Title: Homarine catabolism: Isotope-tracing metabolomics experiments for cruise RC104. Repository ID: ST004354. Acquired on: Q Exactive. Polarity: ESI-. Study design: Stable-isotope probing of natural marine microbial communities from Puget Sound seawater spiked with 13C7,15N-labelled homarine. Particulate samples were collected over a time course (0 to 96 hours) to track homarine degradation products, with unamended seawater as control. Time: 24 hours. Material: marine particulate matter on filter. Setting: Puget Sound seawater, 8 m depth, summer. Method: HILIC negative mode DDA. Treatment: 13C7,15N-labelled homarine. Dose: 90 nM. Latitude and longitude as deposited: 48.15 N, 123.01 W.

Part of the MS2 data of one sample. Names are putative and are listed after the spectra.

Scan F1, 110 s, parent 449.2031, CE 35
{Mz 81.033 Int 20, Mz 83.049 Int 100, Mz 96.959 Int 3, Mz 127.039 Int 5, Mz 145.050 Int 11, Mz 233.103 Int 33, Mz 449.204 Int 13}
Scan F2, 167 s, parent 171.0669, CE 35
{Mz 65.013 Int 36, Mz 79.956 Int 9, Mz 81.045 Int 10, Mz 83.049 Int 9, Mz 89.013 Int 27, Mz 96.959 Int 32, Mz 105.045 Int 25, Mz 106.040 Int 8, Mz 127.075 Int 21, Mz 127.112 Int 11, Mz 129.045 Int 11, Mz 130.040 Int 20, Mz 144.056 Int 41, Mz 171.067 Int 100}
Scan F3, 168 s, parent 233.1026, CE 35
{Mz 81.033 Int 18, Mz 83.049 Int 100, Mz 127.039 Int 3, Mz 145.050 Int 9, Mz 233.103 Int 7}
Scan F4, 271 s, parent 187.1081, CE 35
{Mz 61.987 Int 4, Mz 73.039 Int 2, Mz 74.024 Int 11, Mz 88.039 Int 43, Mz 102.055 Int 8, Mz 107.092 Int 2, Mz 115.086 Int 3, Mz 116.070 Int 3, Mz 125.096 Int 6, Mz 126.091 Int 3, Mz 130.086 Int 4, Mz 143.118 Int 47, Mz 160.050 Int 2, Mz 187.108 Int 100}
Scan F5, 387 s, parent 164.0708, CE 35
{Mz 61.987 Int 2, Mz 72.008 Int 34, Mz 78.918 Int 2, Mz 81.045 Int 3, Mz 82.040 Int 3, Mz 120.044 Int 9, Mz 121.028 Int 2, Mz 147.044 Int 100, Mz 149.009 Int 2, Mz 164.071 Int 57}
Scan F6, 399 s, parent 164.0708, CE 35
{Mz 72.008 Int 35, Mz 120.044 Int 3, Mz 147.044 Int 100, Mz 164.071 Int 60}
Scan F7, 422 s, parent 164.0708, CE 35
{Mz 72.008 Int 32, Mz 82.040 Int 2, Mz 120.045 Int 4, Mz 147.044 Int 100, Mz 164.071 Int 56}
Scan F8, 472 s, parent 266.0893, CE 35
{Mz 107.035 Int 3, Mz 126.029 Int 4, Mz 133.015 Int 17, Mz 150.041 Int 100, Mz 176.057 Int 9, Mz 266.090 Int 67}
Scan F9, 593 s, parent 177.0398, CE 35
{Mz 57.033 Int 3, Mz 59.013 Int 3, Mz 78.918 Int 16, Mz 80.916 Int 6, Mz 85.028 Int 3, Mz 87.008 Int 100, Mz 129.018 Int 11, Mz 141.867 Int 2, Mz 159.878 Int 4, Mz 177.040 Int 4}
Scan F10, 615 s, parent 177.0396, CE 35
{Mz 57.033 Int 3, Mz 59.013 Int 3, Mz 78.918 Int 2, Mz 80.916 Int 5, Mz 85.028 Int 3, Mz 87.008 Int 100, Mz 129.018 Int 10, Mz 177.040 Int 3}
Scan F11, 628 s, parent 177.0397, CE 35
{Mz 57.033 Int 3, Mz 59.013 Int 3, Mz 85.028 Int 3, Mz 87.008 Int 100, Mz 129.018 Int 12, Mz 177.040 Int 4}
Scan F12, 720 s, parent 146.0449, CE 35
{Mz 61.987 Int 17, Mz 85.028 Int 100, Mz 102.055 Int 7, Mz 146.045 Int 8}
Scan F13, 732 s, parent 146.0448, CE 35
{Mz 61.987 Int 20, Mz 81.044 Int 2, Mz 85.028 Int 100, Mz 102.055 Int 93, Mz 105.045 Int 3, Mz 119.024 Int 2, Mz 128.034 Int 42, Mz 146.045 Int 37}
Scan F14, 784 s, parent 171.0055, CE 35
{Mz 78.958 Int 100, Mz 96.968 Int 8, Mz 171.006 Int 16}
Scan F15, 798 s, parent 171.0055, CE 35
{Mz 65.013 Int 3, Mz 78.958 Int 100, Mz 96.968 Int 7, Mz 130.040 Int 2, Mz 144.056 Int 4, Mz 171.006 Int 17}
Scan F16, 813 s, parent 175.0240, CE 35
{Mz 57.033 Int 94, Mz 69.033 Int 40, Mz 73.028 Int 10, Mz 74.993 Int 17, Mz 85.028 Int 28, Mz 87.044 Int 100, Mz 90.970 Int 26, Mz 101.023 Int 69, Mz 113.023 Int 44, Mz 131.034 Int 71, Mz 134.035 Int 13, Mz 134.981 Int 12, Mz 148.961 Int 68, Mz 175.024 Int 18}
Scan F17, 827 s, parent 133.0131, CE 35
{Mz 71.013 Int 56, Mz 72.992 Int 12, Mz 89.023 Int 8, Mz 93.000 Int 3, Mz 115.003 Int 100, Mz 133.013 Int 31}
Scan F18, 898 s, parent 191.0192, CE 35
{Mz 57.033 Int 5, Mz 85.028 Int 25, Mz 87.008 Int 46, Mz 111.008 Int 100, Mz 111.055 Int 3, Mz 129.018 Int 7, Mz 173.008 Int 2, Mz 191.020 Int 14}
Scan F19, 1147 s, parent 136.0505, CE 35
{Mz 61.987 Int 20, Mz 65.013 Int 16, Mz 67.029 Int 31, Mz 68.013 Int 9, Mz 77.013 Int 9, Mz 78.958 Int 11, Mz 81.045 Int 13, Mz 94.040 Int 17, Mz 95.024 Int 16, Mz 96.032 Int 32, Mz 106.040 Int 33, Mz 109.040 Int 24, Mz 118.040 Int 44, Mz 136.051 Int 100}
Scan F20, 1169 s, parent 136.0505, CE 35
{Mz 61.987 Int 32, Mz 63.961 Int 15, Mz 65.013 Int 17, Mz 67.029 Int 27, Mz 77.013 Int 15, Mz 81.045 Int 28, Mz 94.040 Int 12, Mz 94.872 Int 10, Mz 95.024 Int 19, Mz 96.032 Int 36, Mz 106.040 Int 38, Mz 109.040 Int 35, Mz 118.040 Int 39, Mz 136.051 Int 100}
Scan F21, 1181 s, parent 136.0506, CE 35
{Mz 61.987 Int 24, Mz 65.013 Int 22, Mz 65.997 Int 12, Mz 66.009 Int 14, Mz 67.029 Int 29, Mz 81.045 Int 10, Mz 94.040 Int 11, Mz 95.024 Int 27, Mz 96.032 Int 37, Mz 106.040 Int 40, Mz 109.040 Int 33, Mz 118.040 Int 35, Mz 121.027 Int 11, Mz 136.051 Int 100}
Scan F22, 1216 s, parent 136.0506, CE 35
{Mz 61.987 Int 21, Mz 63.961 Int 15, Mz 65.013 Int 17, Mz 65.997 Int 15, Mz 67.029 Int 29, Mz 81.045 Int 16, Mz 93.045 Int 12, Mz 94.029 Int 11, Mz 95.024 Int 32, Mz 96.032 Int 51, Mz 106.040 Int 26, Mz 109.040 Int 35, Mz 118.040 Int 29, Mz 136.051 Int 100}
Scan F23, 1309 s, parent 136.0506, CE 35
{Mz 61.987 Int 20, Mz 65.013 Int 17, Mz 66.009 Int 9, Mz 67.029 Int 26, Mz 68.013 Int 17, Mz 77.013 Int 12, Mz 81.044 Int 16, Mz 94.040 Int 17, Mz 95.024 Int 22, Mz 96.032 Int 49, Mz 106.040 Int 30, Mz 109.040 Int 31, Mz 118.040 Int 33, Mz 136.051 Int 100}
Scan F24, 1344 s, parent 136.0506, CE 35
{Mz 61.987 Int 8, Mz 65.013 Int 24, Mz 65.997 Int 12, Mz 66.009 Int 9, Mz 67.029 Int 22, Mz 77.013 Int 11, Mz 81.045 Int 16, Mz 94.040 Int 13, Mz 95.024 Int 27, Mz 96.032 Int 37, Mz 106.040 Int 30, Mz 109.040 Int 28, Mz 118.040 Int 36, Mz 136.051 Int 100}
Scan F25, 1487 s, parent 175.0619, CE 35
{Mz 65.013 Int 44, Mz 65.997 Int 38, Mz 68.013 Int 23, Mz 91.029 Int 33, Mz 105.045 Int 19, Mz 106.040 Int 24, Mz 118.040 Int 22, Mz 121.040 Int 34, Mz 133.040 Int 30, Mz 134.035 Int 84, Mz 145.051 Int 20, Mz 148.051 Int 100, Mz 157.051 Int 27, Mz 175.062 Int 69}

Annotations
F1 (449.2031): Ion C20H33O11-, likely [M-H]- of C20H34O11; structure open. (p = 0.91).
Peaks: 145.050 C6H9O4-; 127.039 C6H7O3-; 83.049 C5H7O-; 81.033 C5H5O-
Candidates for C20H34O11 [M-H]-, with the chance of each: O=C(O)CCCCC(=O)OCCOCCOC(=O)CCCCC(=O)OCCOCCO (in silico) (0.16); O=C(O)CCCCC(=O)OCCOCCOCCOCCOC(=O)CCCCC(=O)O (0.03); other (0.81)
F2 (171.0669): Composition C9H7N4-; not identified further. May be an in-source fragment. (p = 0.93).
Peaks: 171.067 C9H7N4- precursor; 144.056 C8H6N3- (loss of HCN); 130.040 C7H4N3- (loss of C2H3N); 129.045 C8H5N2- (loss of CH2N2); 106.040 C5H4N3- (loss of C4H3N); 105.045 C6H5N2- (loss of C3H2N2); 65.013 C3HN2- (loss of C6H6N2)
F3 (233.1026): Ion formula probably C10H17O6-.
Peaks: 233.103 C10H17O6- precursor; 145.050 C6H9O4- (loss of C4H8O2); 83.049 C5H7O- (loss of C5H10O5); 81.033 C5H5O- (loss of C5H12O5)
Candidates for C10H18O6 [M-H]-, with the chance of each: 6-[2-(2-hydroxyethoxy)ethoxy]-6-oxohexanoic acid, O=C(O)CCCCC(=O)OCCOCCO (0.16); 6-(2,4-dihydroxybutoxy)-6-oxohexanoic acid, O=C(O)CCCCC(=O)OCC(O)CCO (0.03); other (0.81)
F4 (187.1081): Ion C8H15N2O3-, likely [M-H]- of C8H16N2O3; structure open. (p = 0.90).
Peaks: 187.108 C8H15N2O3- precursor; 143.118 C7H15N2O- (loss of CO2); 130.086 C6H12NO2- (loss of C2H3NO); 126.091 C7H12NO- (loss of CH3NO2); 116.070 C5H10NO2- (loss of C3H5NO); 115.086 C5H11N2O- (loss of C3H4O2); 102.055 C4H8NO2- (loss of C4H7NO); 88.039 C3H6NO2- (loss of C5H9NO); 74.024 C2H4NO2- (loss of C6H11NO); 73.039 C2H5N2O- (loss of C6H10O2)
F5 (164.0708): Best structure, with high confidence: Phenylalanine, NC(Cc1ccccc1)C(=O)O (C9H11NO2, [M-H]-). (p = 0.95).
Peaks: 164.071 C9H10NO2- precursor; 147.044 C9H7O2- (loss of NH3); 120.044 C7H6NO- (loss of C2H4O); 72.008 C2H2NO2- (loss of C7H8)
Candidates for C9H11NO2 [M-H]-, with the chance of each: Phenylalanine, NC(Cc1ccccc1)C(=O)O (0.95); other (0.05)
F6 (164.0708): Best structure, with high confidence: Phenylalanine, NC(Cc1ccccc1)C(=O)O (C9H11NO2, [M-H]-).
Peaks: 164.071 C9H10NO2- precursor; 147.044 C9H7O2- (loss of NH3); 72.008 C2H2NO2- (loss of C7H8)
Candidates for C9H11NO2 [M-H]-, with the chance of each: Phenylalanine, NC(Cc1ccccc1)C(=O)O (0.97); other (0.03)
F7 (164.0708): Best structure, with high confidence: Phenylalanine, NC(Cc1ccccc1)C(=O)O (C9H11NO2, [M-H]-).
Peaks: 164.071 C9H10NO2- precursor; 147.044 C9H7O2- (loss of NH3); 120.045 C7H6NO- (loss of C2H4O); 72.008 C2H2NO2- (loss of C7H8)
Candidates for C9H11NO2 [M-H]-, with the chance of each: Phenylalanine, NC(Cc1ccccc1)C(=O)O (0.96); other (0.04)
F8 (266.0893): Level 2: 2'-Deoxyguanosine | C10H13N5O4 | [M-H]- | Nc1nc2c(ncn2C2CC(O)C(CO)O2)c(=O)[nH]1.
Peaks: 266.090 C10H12N5O4- precursor; 150.041 C5H4N5O- (*n1cnc2c(=O)[nH]c(N)nc21); 107.035 C4H3N4- (loss of C6H9NO4)
F9 (177.0398): Tentative: 2-keto-3-deoxy-d-gluconic acid (C6H10O6, [M-H]-), O=C(O)C(=O)CC(O)C(O)CO, or a close isomer.
Peaks: 177.040 C6H9O6- precursor; 129.018 C5H5O4- (loss of CH4O2); 87.008 C3H3O3- (loss of C3H6O3); 85.028 C4H5O2- (loss of C2H4O4); 59.013 C2H3O2- (loss of C4H6O4); 57.033 C3H5O- (loss of C3H4O5)
F10 (177.0396): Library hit: 2-keto-3-deoxy-d-gluconic acid; C6H10O6; [M-H]-; O=C(O)C(=O)CC(O)C(O)CO.
Peaks: 177.040 C6H9O6- precursor; 129.018 C5H5O4- (loss of CH4O2); 87.008 C3H3O3- (loss of C3H6O3); 85.028 C4H5O2- (loss of C2H4O4); 59.013 C2H3O2- acetate or sugar cross-ring ion; 57.033 C3H5O- (loss of C3H4O5)
F11 (177.0397): Putatively 2-keto-3-deoxy-d-gluconic acid (C6H10O6, [M-H]-): O=C(O)C(=O)CC(O)C(O)CO.
Peaks: 177.040 C6H9O6- precursor; 129.018 C5H5O4- (loss of CH4O2); 87.008 C3H3O3- (loss of C3H6O3); 85.028 C4H5O2- (loss of C2H4O4); 59.013 C2H3O2- acetate or sugar cross-ring ion; 57.033 C3H5O- (loss of C3H4O5)
F12 (146.0449): Composition C5H8NO4-; not identified further.
Peaks: 146.045 C5H8NO4- precursor; 102.055 C4H8NO2- (loss of CO2); 85.028 C4H5O2- (loss of CH3NO2)
F13 (146.0448): Composition C5H8NO4-; not identified further.
Peaks: 146.045 C5H8NO4- precursor; 128.034 C5H6NO3- (loss of H2O); 102.055 C4H8NO2- (loss of CO2); 85.028 C4H5O2- (loss of CH3NO2)
F14 (171.0055): Ion C3H8O6P-, likely [M-H]- of C3H9O6P; structure open.
Peaks: 171.006 C3H8O6P- precursor; 96.968 H2O4P- (loss of C3H6O2); 78.958 O3P- (loss of C3H8O3)
Candidates for C3H9O6P [M-H]-, with the chance of each: Glycerol 3-phosphate, O=P(O)(O)OCC(O)CO (0.43); Glycerol 2-phosphate, O=P(O)(O)OC(CO)CO (0.23); other (0.34)
F15 (171.0055): Ion C3H8O6P-, likely [M-H]- of C3H9O6P; structure open. (p = 0.96).
Peaks: 171.006 C3H8O6P- precursor; 96.968 H2O4P- (loss of C3H6O2); 78.958 O3P- (loss of C3H8O3)
Candidates for C3H9O6P [M-H]-, with the chance of each: Glycerol 3-phosphate, O=P(O)(O)OCC(O)CO (0.43); Glycerol 2-phosphate, O=P(O)(O)OC(CO)CO (0.23); other (0.34)
F16 (175.0240): Ion C6H7O6-, likely [M-H]- of C6H8O6; structure open.
Peaks: 175.024 C6H7O6- precursor; 131.034 C5H7O4- (loss of CO2); 113.023 C5H5O3- (loss of CH2O3); 101.023 C4H5O3- (loss of C2H2O3); 87.044 C4H7O2- (loss of C2O4); 85.028 C4H5O2- (loss of C2H2O4); 73.028 C3H5O2- (loss of C3H2O4); 69.033 C4H5O- (loss of C2H2O5); 57.033 C3H5O- (loss of C3H2O5)
F17 (133.0131): Composition C4H5O5-; not identified further.
Peaks: 133.013 C4H5O5- precursor; 115.003 C4H3O4- (loss of H2O); 89.023 C3H5O3- (loss of CO2); 72.992 C2HO3- (loss of C2H4O2); 71.013 C3H3O2- (loss of CH2O3)
F18 (191.0192): Citric acid, C6H8O7, [M-H]-, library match (level 2). SMILES OC(=O)C(O)(CC(=O)O)CC(=O)O.
Peaks: 191.020 C6H7O7- precursor; 173.008 C6H5O6- (loss of H2O); 129.018 C5H5O4- (loss of CH2O3); 111.008 C5H3O3- (loss of CH4O4); 87.008 C3H3O3- (loss of C3H4O4); 85.028 C4H5O2- (loss of C2H2O5); 57.033 C3H5O- (loss of C3H2O6)
F19 (136.0505): Composition C6H6N3O-; not identified further.
Peaks: 136.051 C6H6N3O- precursor; 118.040 C6H4N3- (loss of H2O); 109.040 C5H5N2O- (loss of HCN); 106.040 C5H4N3- (loss of CH2O); 96.032 C4H4N2O-•; 95.024 C4H3N2O- (loss of C2H3N); 94.040 C4H4N3- (loss of C2H2O); 81.045 C4H5N2- (loss of C2HNO); 77.013 C4HN2- (loss of C2H5NO); 68.013 C3H2NO- (loss of C3H4N2); 67.029 C3H3N2- (loss of C3H3NO); 65.013 C3HN2- (loss of C3H5NO)
F20 (136.0505): Composition C6H6N3O-; not identified further. (p = 0.91).
Peaks: 136.051 C6H6N3O- precursor; 118.040 C6H4N3- (loss of H2O); 109.040 C5H5N2O- (loss of HCN); 106.040 C5H4N3- (loss of CH2O); 96.032 C4H4N2O-•; 95.024 C4H3N2O- (loss of C2H3N); 94.040 C4H4N3- (loss of C2H2O); 81.045 C4H5N2- (loss of C2HNO); 77.013 C4HN2- (loss of C2H5NO); 67.029 C3H3N2- (loss of C3H3NO); 65.013 C3HN2- (loss of C3H5NO)
F21 (136.0506): Composition C6H6N3O-; not identified further.
Peaks: 136.051 C6H6N3O- precursor; 121.027 C5H3N3O-•; 118.040 C6H4N3- (loss of H2O); 109.040 C5H5N2O- (loss of HCN); 106.040 C5H4N3- (loss of CH2O); 96.032 C4H4N2O-•; 95.024 C4H3N2O- (loss of C2H3N); 94.040 C4H4N3- (loss of C2H2O); 81.045 C4H5N2- (loss of C2HNO); 67.029 C3H3N2- (loss of C3H3NO); 65.997 C3NO- (loss of C3H6N2); 65.013 C3HN2- (loss of C3H5NO)
F22 (136.0506): Composition C6H6N3O-; not identified further. (p = 0.91).
Peaks: 136.051 C6H6N3O- precursor; 118.040 C6H4N3- (loss of H2O); 109.040 C5H5N2O- (loss of HCN); 106.040 C5H4N3- (loss of CH2O); 96.032 C4H4N2O-•; 95.024 C4H3N2O- (loss of C2H3N); 94.029 C5H4NO- (loss of CH2N2); 93.045 C5H5N2- (loss of HNCO); 81.045 C4H5N2- (loss of C2HNO); 67.029 C3H3N2- (loss of C3H3NO); 65.997 C3NO- (loss of C3H6N2); 65.013 C3HN2- (loss of C3H5NO)
F23 (136.0506): Composition C6H6N3O-; not identified further.
Peaks: 136.051 C6H6N3O- precursor; 118.040 C6H4N3- (loss of H2O); 109.040 C5H5N2O- (loss of HCN); 106.040 C5H4N3- (loss of CH2O); 96.032 C4H4N2O-•; 95.024 C4H3N2O- (loss of C2H3N); 94.040 C4H4N3- (loss of C2H2O); 81.044 C4H5N2- (loss of C2HNO); 77.013 C4HN2- (loss of C2H5NO); 68.013 C3H2NO- (loss of C3H4N2); 67.029 C3H3N2- (loss of C3H3NO); 65.013 C3HN2- (loss of C3H5NO)
F24 (136.0506): Composition C6H6N3O-; not identified further. (p = 0.91).
Peaks: 136.051 C6H6N3O- precursor; 118.040 C6H4N3- (loss of H2O); 109.040 C5H5N2O- (loss of HCN); 106.040 C5H4N3- (loss of CH2O); 96.032 C4H4N2O-•; 95.024 C4H3N2O- (loss of C2H3N); 94.040 C4H4N3- (loss of C2H2O); 81.045 C4H5N2- (loss of C2HNO); 77.013 C4HN2- (loss of C2H5NO); 67.029 C3H3N2- (loss of C3H3NO); 65.997 C3NO- (loss of C3H6N2); 65.013 C3HN2- (loss of C3H5NO)
F25 (175.0619): The ion is best explained as C8H7N4O-.
Peaks: 175.062 C8H7N4O- precursor; 157.051 C8H5N4- (loss of H2O); 148.051 C7H6N3O- (loss of HCN); 145.051 C7H5N4- (loss of CH2O); 134.035 C6H4N3O- (loss of C2H3N); 133.040 C7H5N2O- (loss of CH2N2); 121.040 C6H5N2O- (loss of C2H2N2); 118.040 C6H4N3- (loss of C2H3NO); 106.040 C5H4N3- (loss of C3H3NO); 105.045 C6H5N2- (loss of C2H2N2O); 91.029 C5H3N2- (loss of C3H4N2O); 68.013 C3H2NO- (loss of C5H5N3); 65.997 C3NO- (loss of C5H7N3); 65.013 C3HN2- (loss of C5H6N2O)
